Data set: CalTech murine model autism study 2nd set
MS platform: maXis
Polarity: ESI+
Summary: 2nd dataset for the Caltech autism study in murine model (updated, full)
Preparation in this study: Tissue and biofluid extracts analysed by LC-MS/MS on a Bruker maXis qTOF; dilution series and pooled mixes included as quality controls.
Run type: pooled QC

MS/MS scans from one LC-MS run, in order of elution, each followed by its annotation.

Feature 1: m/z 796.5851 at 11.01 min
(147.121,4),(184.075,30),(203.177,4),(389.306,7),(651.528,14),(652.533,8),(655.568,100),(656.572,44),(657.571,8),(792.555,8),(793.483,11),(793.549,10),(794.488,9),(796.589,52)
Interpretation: The ion is C45H83NO8P+.
Fragment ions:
  389.306 C25H41O3+
  655.568 C43H75O4+
  796.589 precursor

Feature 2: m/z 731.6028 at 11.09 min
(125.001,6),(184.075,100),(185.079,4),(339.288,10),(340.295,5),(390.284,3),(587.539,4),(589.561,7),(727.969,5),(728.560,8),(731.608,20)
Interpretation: The ion is C41H84N2O6P+. Class: Sphingolipids.
Fragment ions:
  125.001 C2H6O4P+
  184.075 C5H15NO4P+
  731.608 precursor

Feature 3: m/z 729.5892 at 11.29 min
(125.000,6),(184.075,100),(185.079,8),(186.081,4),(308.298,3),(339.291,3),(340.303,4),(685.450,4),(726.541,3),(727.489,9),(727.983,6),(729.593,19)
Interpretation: SM 36:2;O2, C41H81N2O6P, [M+H]+; sphingomyelin by its class-specific fragments.
Fragment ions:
  340.303 C24H38N+
  729.593 precursor
